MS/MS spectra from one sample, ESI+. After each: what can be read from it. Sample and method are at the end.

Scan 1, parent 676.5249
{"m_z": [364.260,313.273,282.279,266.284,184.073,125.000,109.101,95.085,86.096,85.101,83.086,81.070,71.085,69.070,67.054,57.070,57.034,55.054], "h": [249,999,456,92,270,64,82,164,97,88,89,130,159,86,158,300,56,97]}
C37H75NO7P+; most likely C37H74NO7P as [M+H]+. No structure assigned. Eluted at 4.3 min.
Peak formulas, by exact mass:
- m/z 364.260 C18H39NO4P+
- m/z 313.273 C19H37O3+
- m/z 282.279 C18H36NO+
- m/z 266.284 C18H36N+
- m/z 184.073 C5H15NO4P+
- m/z 125.000 C2H6O4P+
- m/z 109.101 C8H13+
- m/z 95.085 C7H11+
- m/z 86.096 C5H12N+
- m/z 85.101 C6H13+
- m/z 83.086 C6H11+
- m/z 81.070 C6H9+
- m/z 71.085 C5H11+
- m/z 69.070 C5H9+
- m/z 67.054 C5H7+
- m/z 57.070 C4H9+
- m/z 57.034 C3H5O+
- m/z 55.054 C4H7+

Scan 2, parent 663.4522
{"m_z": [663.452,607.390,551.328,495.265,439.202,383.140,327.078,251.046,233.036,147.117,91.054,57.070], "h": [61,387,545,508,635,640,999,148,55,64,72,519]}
Unassigned. Eluted at 4.8 min.

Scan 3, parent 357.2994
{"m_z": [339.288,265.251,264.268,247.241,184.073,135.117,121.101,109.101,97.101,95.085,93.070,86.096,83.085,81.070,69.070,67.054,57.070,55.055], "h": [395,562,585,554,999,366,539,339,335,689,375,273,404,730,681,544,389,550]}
Formula C21H40O4 ([M+H]+), rings plus double bonds: 2. No structure assigned. Eluted at 5.4 min.
Peak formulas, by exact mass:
- m/z 339.288 C21H39O3+ (loss of H2O)
- m/z 247.241 C18H31+
- m/z 135.117 C10H15+
- m/z 121.101 C9H13+
- m/z 109.101 C8H13+
- m/z 97.101 C7H13+
- m/z 95.085 C7H11+
- m/z 93.070 C7H9+
- m/z 83.085 C6H11+
- m/z 81.070 C6H9+
- m/z 69.070 C5H9+
- m/z 67.054 C5H7+
- m/z 57.070 C4H9+
- m/z 55.055 C4H7+

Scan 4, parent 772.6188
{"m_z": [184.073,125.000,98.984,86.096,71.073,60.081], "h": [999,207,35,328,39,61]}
ether phosphatidylcholine; PC O-36:2; C44H86NO7P; [M+H]+. Only the total of carbons and double bonds is known. Eluted at 3.8 min.
Peak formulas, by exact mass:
- m/z 184.073 C5H15NO4P+
- m/z 125.000 C2H6O4P+
- m/z 86.096 C5H12N+
- m/z 60.081 C3H10N+

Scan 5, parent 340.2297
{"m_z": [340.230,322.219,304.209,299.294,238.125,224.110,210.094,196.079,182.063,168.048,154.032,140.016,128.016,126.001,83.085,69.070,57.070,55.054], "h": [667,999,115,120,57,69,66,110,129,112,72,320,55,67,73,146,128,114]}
C19H34NO2S+; most likely C19H33NO2S as [M+H]+. No structure assigned. Class: Azoles. Eluted at 3.8 min.
Peak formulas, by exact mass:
- m/z 340.230 C19H34NO2S+ precursor
- m/z 322.219 C19H32NOS+ (loss of H2O)
- m/z 304.209 C19H30NS+ (loss of 2 H2O)
- m/z 238.125 C13H20NOS+
- m/z 224.110 C12H18NOS+
- m/z 210.094 C11H16NOS+
- m/z 196.079 C10H14NOS+
- m/z 182.063 C9H12NOS+
- m/z 168.048 C8H10NOS+
- m/z 154.032 C7H8NOS+
- m/z 140.016 C6H6NOS+
- m/z 128.016 C5H6NOS+
- m/z 126.001 C5H4NOS+
- m/z 83.085 C6H11+
- m/z 69.070 C5H9+
- m/z 57.070 C4H9+
- m/z 55.054 C4H7+

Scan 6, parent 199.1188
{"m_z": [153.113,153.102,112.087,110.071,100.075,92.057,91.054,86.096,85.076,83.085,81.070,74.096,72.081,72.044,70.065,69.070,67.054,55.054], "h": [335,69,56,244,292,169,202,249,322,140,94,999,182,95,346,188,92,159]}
Ion formula C8H15N4O2+; adduct and structure open. Eluted at 4.5 min.
Peak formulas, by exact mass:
- m/z 153.113 C7H13N4+ (loss of CH2O2)
- m/z 112.087 C5H10N3+ (loss of C3H5NO2)
- m/z 110.071 C5H8N3+ (loss of C3H7NO2)
- m/z 100.075 C5H10NO+ (loss of C3H5N3O)
- m/z 86.096 C5H12N+
- m/z 85.076 C4H9N2+
- m/z 83.085 C6H11+
- m/z 81.070 C6H9+
- m/z 74.096 C4H12N+
- m/z 72.081 C4H10N+
- m/z 72.044 C3H6NO+
- m/z 70.065 C4H8N+
- m/z 69.070 C5H9+
- m/z 67.054 C5H7+
- m/z 55.054 C4H7+

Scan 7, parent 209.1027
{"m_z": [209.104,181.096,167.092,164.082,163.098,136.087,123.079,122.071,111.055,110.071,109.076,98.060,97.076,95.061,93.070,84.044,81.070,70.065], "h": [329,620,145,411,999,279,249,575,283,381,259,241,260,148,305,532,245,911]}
Ion formula C9H13N4O2+; adduct and structure open. Eluted at 5.0 min.
Ranked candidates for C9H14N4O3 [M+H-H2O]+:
- 0.22 Carnosine, NCCC(=O)NC(Cc1cnc[nH]1)C(=O)O
- 0.78 something else
Peak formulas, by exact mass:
- m/z 209.104 C9H13N4O2+ precursor
- m/z 167.092 C7H11N4O+ (loss of C2H2O)
- m/z 164.082 C8H10N3O+ (loss of CH3NO)
- m/z 163.098 C8H11N4+ (loss of CH2O2)
- m/z 136.087 C7H10N3+ (loss of C2H3NO2)
- m/z 123.079 C6H9N3+•
- m/z 122.071 C6H8N3+ (loss of C3H5NO2)
- m/z 111.055 C5H7N2O+ (loss of C4H6N2O)
- m/z 110.071 C5H8N3+ (loss of C4H5NO2)
- m/z 109.076 C6H9N2+
- m/z 98.060 C5H8NO+
- m/z 97.076 C5H9N2+
- m/z 95.061 C5H7N2+
- m/z 93.070 C7H9+
- m/z 84.044 C4H6NO+
- m/z 81.070 C6H9+
- m/z 70.065 C4H8N+

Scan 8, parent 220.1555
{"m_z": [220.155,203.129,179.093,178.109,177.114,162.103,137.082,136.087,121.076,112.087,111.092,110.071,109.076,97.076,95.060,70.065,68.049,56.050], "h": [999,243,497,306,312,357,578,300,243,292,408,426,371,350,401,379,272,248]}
Ion formula C11H18N5+; adduct and structure open. Another ion of the same compound would help confirm this. Eluted at 5.2 min.
Peak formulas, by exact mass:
- m/z 220.155 C11H18N5+ precursor
- m/z 203.129 C11H15N4+ (loss of NH3)
- m/z 178.109 C8H12N5+ (loss of C3H6)
- m/z 162.103 C9H12N3+ (loss of C2H6N2)
- m/z 137.082 C6H9N4+ (loss of C5H9N)
- m/z 136.087 C7H10N3+ (loss of C4H8N2)
- m/z 121.076 C7H9N2+ (loss of C4H9N3)
- m/z 112.087 C5H10N3+
- m/z 111.092 C6H11N2+
- m/z 110.071 C5H8N3+
- m/z 109.076 C6H9N2+
- m/z 97.076 C5H9N2+
- m/z 95.060 C5H7N2+
- m/z 70.065 C4H8N+
- m/z 68.049 C4H6N+
- m/z 56.050 C3H6N+

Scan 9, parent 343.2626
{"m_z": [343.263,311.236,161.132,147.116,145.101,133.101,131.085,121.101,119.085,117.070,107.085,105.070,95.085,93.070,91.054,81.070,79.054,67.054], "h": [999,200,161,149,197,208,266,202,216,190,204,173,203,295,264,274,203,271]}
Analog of 2-Androstenone (CC12CCC3C(CCC4CC=CCC43C)C1CCC2=O); mass difference +70.0419, +C4H6O. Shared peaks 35, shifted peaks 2. Likely C23H34O2, observed as [M+H]+. Treat the relationship as a lead only. Eluted at 7.1 min.
Peak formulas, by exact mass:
- m/z 343.263 C23H35O2+ precursor
- m/z 161.132 C12H17+
- m/z 147.116 C11H15+
- m/z 145.101 C11H13+
- m/z 133.101 C10H13+
- m/z 131.085 C10H11+
- m/z 121.101 C9H13+
- m/z 119.085 C9H11+
- m/z 117.070 C9H9+
- m/z 107.085 C8H11+
- m/z 105.070 C8H9+
- m/z 95.085 C7H11+
- m/z 93.070 C7H9+
- m/z 91.054 C7H7+
- m/z 81.070 C6H9+
- m/z 79.054 C6H7+
- m/z 67.054 C5H7+

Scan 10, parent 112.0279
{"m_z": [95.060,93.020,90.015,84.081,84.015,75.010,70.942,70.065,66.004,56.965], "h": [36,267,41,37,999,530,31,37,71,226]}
No annotation. Eluted at 7.4 min.

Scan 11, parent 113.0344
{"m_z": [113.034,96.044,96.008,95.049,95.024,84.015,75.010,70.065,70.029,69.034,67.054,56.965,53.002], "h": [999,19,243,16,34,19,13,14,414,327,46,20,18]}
Ion formula C4H5N2O2+; adduct and structure open. Eluted at 7.5 min.
Peak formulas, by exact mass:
- m/z 113.034 C4H5N2O2+ precursor
- m/z 96.008 C4H2NO2+ (loss of NH3)
- m/z 95.024 C4H3N2O+ (loss of H2O)
- m/z 70.029 C3H4NO+ (loss of HNCO)
- m/z 53.002 C3HO+ (loss of CH4N2O)

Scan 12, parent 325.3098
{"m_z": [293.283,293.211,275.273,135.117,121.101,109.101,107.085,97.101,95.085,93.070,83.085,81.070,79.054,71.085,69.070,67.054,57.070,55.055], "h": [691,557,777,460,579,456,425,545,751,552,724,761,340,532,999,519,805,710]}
Ion formula C21H41O2+; adduct and structure open. Eluted at 7.1 min.
Peak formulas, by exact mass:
- m/z 293.283 C20H37O+ (loss of CH4O)
- m/z 275.273 C20H35+ (loss of CH6O2)
- m/z 135.117 C10H15+
- m/z 121.101 C9H13+
- m/z 109.101 C8H13+
- m/z 107.085 C8H11+
- m/z 97.101 C7H13+
- m/z 95.085 C7H11+
- m/z 93.070 C7H9+
- m/z 83.085 C6H11+
- m/z 81.070 C6H9+
- m/z 79.054 C6H7+
- m/z 71.085 C5H11+
- m/z 69.070 C5H9+
- m/z 67.054 C5H7+
- m/z 57.070 C4H9+
- m/z 55.055 C4H7+

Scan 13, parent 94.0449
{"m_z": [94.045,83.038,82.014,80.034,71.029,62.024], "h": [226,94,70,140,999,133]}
No confident match or formula. Eluted at 5.6 min.

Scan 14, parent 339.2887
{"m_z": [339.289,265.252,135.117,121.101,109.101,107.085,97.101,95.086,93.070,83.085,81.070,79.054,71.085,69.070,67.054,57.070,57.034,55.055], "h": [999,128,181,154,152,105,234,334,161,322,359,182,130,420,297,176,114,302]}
Level 4: C21H39O3+. Eluted at 7.0 min.
Peak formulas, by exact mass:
- m/z 339.289 C21H39O3+ precursor
- m/z 265.252 C18H33O+ (loss of C3H6O2)
- m/z 135.117 C10H15+
- m/z 121.101 C9H13+
- m/z 109.101 C8H13+
- m/z 107.085 C8H11+
- m/z 97.101 C7H13+
- m/z 95.086 C7H11+
- m/z 93.070 C7H9+
- m/z 83.085 C6H11+
- m/z 81.070 C6H9+
- m/z 79.054 C6H7+
- m/z 71.085 C5H11+
- m/z 69.070 C5H9+
- m/z 67.054 C5H7+
- m/z 57.070 C4H9+
- m/z 57.034 C3H5O+
- m/z 55.055 C4H7+

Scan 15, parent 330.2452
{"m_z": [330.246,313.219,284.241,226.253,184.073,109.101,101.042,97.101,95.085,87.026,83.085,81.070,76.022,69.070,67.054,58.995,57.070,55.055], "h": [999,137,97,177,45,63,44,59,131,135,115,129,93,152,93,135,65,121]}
C18H36NO2S+; most likely C18H35NO2S as [M+H]+. No structure assigned. Eluted at 3.7 min.
Ranked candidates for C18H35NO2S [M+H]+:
- 0.21 CCCCCCCCCCCCCCC1NC(C(=O)O)CS1 (in silico)
- 0.79 something else
Peak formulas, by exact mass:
- m/z 330.246 C18H36NO2S+ precursor
- m/z 313.219 C18H33O2S+ (loss of NH3)
- m/z 284.241 C17H34NS+ (loss of CH2O2)
- m/z 226.253 C15H32N+
- m/z 109.101 C8H13+
- m/z 101.042 C5H9S+
- m/z 97.101 C7H13+
- m/z 95.085 C7H11+
- m/z 87.026 C4H7S+
- m/z 83.085 C6H11+
- m/z 81.070 C6H9+
- m/z 76.022 C2H6NS+
- m/z 69.070 C5H9+
- m/z 67.054 C5H7+
- m/z 58.995 C2H3S+
- m/z 57.070 C4H9+
- m/z 55.055 C4H7+

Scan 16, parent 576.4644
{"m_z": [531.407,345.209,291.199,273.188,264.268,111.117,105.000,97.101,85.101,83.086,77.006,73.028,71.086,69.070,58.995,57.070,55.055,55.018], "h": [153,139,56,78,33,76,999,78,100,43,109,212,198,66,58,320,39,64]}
C32H66NO5S+; most likely C32H62O5S as [M+NH4]+. No structure assigned. Class: Carboxylic acids and derivatives. Eluted at 3.7 min.
Ranked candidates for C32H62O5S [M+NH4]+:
- 0.20 CCCCCCCCCCCCCCOC(=O)CCS(=O)CCC(=O)OCCCCCCCCCCCC (in silico)
- 0.80 something else
Peak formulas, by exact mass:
- m/z 531.407 C30H59O5S+ (loss of C2H7N)
- m/z 291.199 C15H31O3S+
- m/z 273.188 C15H29O2S+
- m/z 111.117 C8H15+
- m/z 105.000 C3H5O2S+
- m/z 97.101 C7H13+
- m/z 85.101 C6H13+
- m/z 83.086 C6H11+
- m/z 77.006 C2H5OS+
- m/z 73.028 C3H5O2+
- m/z 71.086 C5H11+
- m/z 69.070 C5H9+
- m/z 58.995 C2H3S+
- m/z 57.070 C4H9+
- m/z 55.018 C3H3O+

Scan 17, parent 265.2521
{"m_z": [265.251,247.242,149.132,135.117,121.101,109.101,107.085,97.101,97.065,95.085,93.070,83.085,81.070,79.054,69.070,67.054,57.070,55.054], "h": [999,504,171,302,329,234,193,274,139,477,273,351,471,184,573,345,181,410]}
Ion formula C18H33O+; adduct and structure open. Eluted at 3.6 min.
Peak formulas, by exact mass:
- m/z 265.251 C18H33O+ precursor
- m/z 247.242 C18H31+ (loss of H2O)
- m/z 149.132 C11H17+
- m/z 135.117 C10H15+
- m/z 121.101 C9H13+
- m/z 109.101 C8H13+
- m/z 107.085 C8H11+
- m/z 97.101 C7H13+
- m/z 97.065 C6H9O+
- m/z 95.085 C7H11+
- m/z 93.070 C7H9+
- m/z 83.085 C6H11+
- m/z 81.070 C6H9+
- m/z 79.054 C6H7+
- m/z 69.070 C5H9+
- m/z 67.054 C5H7+
- m/z 57.070 C4H9+
- m/z 55.054 C4H7+

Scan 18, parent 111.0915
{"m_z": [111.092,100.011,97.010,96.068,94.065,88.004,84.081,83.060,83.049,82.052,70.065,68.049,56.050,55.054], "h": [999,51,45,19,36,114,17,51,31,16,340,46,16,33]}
Ion formula C6H11N2+; adduct and structure open. Eluted at 3.8 min.
Peak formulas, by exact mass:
- m/z 111.092 C6H11N2+ precursor
- m/z 94.065 C6H8N+ (loss of NH3)
- m/z 84.081 C5H10N+ (loss of HCN)
- m/z 83.060 C4H7N2+ (loss of C2H4)
- m/z 70.065 C4H8N+ (loss of C2H3N)
- m/z 68.049 C4H6N+ (loss of C2H5N)
- m/z 56.050 C3H6N+ (loss of C3H5N)
- m/z 55.054 C4H7+ (loss of C2H4N2)

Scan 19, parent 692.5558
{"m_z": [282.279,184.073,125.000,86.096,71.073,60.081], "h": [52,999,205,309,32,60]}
Level 3: PC O-30:0 | C38H78NO7P | [M+H]+. Eluted at 3.6 min.
Peak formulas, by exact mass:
- m/z 282.279 C18H36NO+
- m/z 184.073 C5H15NO4P+
- m/z 125.000 C2H6O4P+
- m/z 86.096 C5H12N+
- m/z 60.081 C3H10N+

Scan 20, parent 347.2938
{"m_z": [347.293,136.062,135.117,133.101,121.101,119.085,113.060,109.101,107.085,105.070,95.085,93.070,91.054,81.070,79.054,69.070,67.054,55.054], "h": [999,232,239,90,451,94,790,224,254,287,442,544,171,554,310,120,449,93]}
Ion formula C23H39O2+; adduct and structure open. Eluted at 6.2 min.
Peak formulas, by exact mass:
- m/z 347.293 C23H39O2+ precursor
- m/z 135.117 C10H15+
- m/z 133.101 C10H13+
- m/z 121.101 C9H13+
- m/z 119.085 C9H11+
- m/z 113.060 C6H9O2+
- m/z 109.101 C8H13+
- m/z 107.085 C8H11+
- m/z 105.070 C8H9+
- m/z 95.085 C7H11+
- m/z 93.070 C7H9+
- m/z 91.054 C7H7+
- m/z 81.070 C6H9+
- m/z 79.054 C6H7+
- m/z 69.070 C5H9+
- m/z 67.054 C5H7+
- m/z 55.054 C4H7+

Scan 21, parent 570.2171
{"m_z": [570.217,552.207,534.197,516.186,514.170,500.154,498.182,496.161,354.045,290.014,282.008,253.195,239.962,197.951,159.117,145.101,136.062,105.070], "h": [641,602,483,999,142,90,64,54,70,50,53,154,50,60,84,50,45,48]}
Precursor ion composition C26H36NO13+; no structure assigned. Eluted at 6.2 min.
Peak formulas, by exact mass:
- m/z 570.217 C26H36NO13+ precursor
- m/z 552.207 C26H34NO12+ (loss of H2O)
- m/z 534.197 C26H32NO11+ (loss of 2 H2O)
- m/z 516.186 C26H30NO10+ (loss of 3 H2O)
- m/z 500.154 C25H26NO10+ (loss of CH10O3)
- m/z 354.045 C14H12NO10+
- m/z 290.014 C9H8NO10+
- m/z 282.008 C7H8NO11+
- m/z 253.195 C19H25+
- m/z 239.962 C4H2NO11+
- m/z 197.951 C2NO10+
- m/z 159.117 C12H15+
- m/z 145.101 C11H13+
- m/z 105.070 C8H9+

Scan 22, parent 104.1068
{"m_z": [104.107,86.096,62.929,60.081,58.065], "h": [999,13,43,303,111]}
[M]+ of C5H14NO: Choline, C[N+](C)(C)CCO. Eluted at 5.4 min.
Ranked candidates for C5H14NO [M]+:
- 0.92 Choline, C[N+](C)(C)CCO
- 0.08 something else
Peak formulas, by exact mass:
- m/z 104.107 C5H14NO+ precursor
- m/z 86.096 C5H12N+ (loss of H2O)
- m/z 60.081 C3H10N+ protonated trimethylamine
- m/z 58.065 C3H8N+ dimethyliminium

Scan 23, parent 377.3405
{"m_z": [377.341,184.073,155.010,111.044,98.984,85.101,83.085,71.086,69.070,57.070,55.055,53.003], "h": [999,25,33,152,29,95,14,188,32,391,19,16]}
Ion formula C25H45O2+; adduct and structure open. Eluted at 3.6 min.
Peak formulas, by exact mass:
- m/z 377.341 C25H45O2+ precursor
- m/z 111.044 C6H7O2+
- m/z 85.101 C6H13+
- m/z 71.086 C5H11+
- m/z 69.070 C5H9+
- m/z 57.070 C4H9+
- m/z 55.055 C4H7+
- m/z 53.003 C3HO+

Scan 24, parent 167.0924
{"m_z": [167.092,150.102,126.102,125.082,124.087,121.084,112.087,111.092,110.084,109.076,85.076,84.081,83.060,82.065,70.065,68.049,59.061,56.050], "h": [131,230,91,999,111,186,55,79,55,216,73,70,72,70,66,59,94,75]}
Ion formula C7H11N4O+; adduct and structure open. Eluted at 5.2 min.
Peak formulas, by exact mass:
- m/z 167.092 C7H11N4O+ precursor
- m/z 125.082 C5H9N4+ (loss of C2H2O)
- m/z 124.087 C6H10N3+ (loss of HNCO)
- m/z 112.087 C5H10N3+ (loss of C2HNO)
- m/z 111.092 C6H11N2+ (loss of CN2O)
- m/z 109.076 C6H9N2+ (loss of CH2N2O)
- m/z 85.076 C4H9N2+ (loss of C3H2N2O)
- m/z 84.081 C5H10N+ (loss of C2HN3O)
- m/z 83.060 C4H7N2+ (loss of C3H4N2O)
- m/z 82.065 C5H8N+ (loss of C2H3N3O)
- m/z 70.065 C4H8N+ (loss of C3H3N3O)
- m/z 68.049 C4H6N+ (loss of C3H5N3O)
- m/z 59.061 C2H7N2+
- m/z 56.050 C3H6N+

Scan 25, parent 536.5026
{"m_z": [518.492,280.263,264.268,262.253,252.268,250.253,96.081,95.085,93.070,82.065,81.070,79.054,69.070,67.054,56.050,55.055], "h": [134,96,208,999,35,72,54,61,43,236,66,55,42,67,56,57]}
C34H66NO3+; most likely C34H65NO3 as [M+H]+. No structure assigned. Eluted at 3.8 min.
Peak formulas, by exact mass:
- m/z 518.492 C34H64NO2+ (loss of H2O)
- m/z 280.263 C18H34NO+
- m/z 264.268 C18H34N+
- m/z 262.253 C18H32N+
- m/z 250.253 C17H32N+
- m/z 96.081 C6H10N+
- m/z 95.085 C7H11+
- m/z 93.070 C7H9+
- m/z 82.065 C5H8N+
- m/z 81.070 C6H9+
- m/z 79.054 C6H7+
- m/z 69.070 C5H9+
- m/z 67.054 C5H7+
- m/z 56.050 C3H6N+
- m/z 55.055 C4H7+

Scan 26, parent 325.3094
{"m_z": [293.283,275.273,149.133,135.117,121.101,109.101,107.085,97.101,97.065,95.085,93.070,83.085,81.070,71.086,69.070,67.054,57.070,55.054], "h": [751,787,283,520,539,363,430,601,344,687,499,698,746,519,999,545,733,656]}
Ion formula C21H41O2+; adduct and structure open. Class: Fatty Acyls. Eluted at 3.7 min.
Peak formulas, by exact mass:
- m/z 293.283 C20H37O+ (loss of CH4O)
- m/z 275.273 C20H35+ (loss of CH6O2)
- m/z 149.133 C11H17+
- m/z 135.117 C10H15+
- m/z 121.101 C9H13+
- m/z 109.101 C8H13+
- m/z 107.085 C8H11+
- m/z 97.101 C7H13+
- m/z 97.065 C6H9O+
- m/z 95.085 C7H11+
- m/z 93.070 C7H9+
- m/z 83.085 C6H11+
- m/z 81.070 C6H9+
- m/z 71.086 C5H11+
- m/z 69.070 C5H9+
- m/z 67.054 C5H7+
- m/z 57.070 C4H9+
- m/z 55.054 C4H7+

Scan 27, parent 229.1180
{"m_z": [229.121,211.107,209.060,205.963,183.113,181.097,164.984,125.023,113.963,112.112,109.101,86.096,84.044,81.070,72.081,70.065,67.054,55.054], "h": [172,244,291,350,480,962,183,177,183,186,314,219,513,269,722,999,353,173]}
C10H17N2O4+; most likely C10H16N2O4 as [M+H]+. No structure assigned. Eluted at 6.1 min.
Ranked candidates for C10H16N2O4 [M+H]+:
- 0.08 Pyroglutamylvaline, CC(C)C(NC(=O)C1CCC(=O)N1)C(=O)O
- 0.05 3-(3,6-dioxo-5-propan-2-ylpiperazin-2-yl)propanoic acid, CC(C)C1NC(=O)C(CCC(=O)O)NC1=O
- 0.87 something else
Peak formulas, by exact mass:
- m/z 211.107 C10H15N2O3+ (loss of H2O)
- m/z 183.113 C9H15N2O2+ (loss of CH2O2)
- m/z 181.097 C9H13N2O2+ (loss of CH4O2)
- m/z 125.023 C6H5O3+
- m/z 112.112 C7H14N+
- m/z 109.101 C8H13+
- m/z 86.096 C5H12N+
- m/z 84.044 C4H6NO+
- m/z 81.070 C6H9+
- m/z 72.081 C4H10N+
- m/z 70.065 C4H8N+
- m/z 67.054 C5H7+
- m/z 55.054 C4H7+

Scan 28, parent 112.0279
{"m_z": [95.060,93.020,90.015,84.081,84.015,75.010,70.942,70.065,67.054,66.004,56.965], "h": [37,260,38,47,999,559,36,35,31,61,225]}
Unknown. Eluted at 7.2 min.

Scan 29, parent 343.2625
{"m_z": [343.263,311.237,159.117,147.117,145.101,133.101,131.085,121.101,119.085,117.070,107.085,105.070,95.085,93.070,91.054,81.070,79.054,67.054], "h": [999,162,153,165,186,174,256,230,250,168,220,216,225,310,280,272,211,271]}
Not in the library, but it fragments like 2-Androstenone (CC12CCC3C(CCC4CC=CCC43C)C1CCC2=O) offset by +70.0419 = +C4H6O. (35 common, 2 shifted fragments) Ion C23H35O2+, neutral C23H34O2. The scaffold is a hypothesis. Eluted at 7.5 min.
Peak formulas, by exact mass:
- m/z 343.263 C23H35O2+ precursor
- m/z 159.117 C12H15+
- m/z 147.117 C11H15+
- m/z 145.101 C11H13+
- m/z 133.101 C10H13+
- m/z 131.085 C10H11+
- m/z 121.101 C9H13+
- m/z 119.085 C9H11+
- m/z 117.070 C9H9+
- m/z 107.085 C8H11+
- m/z 105.070 C8H9+
- m/z 95.085 C7H11+
- m/z 93.070 C7H9+
- m/z 91.054 C7H7+
- m/z 81.070 C6H9+
- m/z 79.054 C6H7+
- m/z 67.054 C5H7+

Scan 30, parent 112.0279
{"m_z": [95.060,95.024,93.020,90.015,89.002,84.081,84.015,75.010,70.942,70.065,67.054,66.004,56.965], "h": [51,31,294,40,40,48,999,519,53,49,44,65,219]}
No annotation. Eluted at 7.0 min.

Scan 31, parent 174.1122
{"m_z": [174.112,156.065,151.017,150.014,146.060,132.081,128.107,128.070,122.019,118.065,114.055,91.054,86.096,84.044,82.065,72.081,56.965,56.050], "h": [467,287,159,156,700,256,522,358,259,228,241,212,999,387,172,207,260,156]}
C8H16NO3+; most likely C8H15NO3 as [M+H]+. No structure assigned. Class: Carboxylic acids and derivatives. Eluted at 6.0 min.
Ranked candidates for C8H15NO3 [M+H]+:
- 0.21 N-acetyl-l-leucine, CC(=O)NC(CC(C)C)C(=O)O
- 0.16 N-Acetyl-allo-isoleucine, CCC(C)C(NC(C)=O)C(=O)O
- 0.05 N-acetyl-d-norleucine, CCCCC(NC(C)=O)C(=O)O
- 0.58 something else
Peak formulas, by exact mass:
- m/z 174.112 C8H16NO3+ precursor
- m/z 128.107 C7H14NO+ (loss of CH2O2)
- m/z 128.070 C6H10NO2+ (loss of C2H6O)
- m/z 114.055 C5H8NO2+ (loss of C3H8O)
- m/z 91.054 C7H7+ (loss of CH9NO3)
- m/z 86.096 C5H12N+ (loss of C3H4O3)
- m/z 84.044 C4H6NO+ (loss of C4H10O2)
- m/z 82.065 C5H8N+ (loss of C3H8O3)
- m/z 72.081 C4H10N+
- m/z 56.050 C3H6N+

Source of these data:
Source: Mus musculus
Acquired on: Q Exactive
Study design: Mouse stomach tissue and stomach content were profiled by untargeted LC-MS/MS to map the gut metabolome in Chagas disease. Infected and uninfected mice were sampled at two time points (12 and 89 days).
Material: stomach tissue
Time: 89 days
Stomach position: right
Health: uninfected
Method: C8 reverse phase, positive ESI, Q Exactive Plus, ddMS2
Dataset: Mice GIMap Stomach Positive
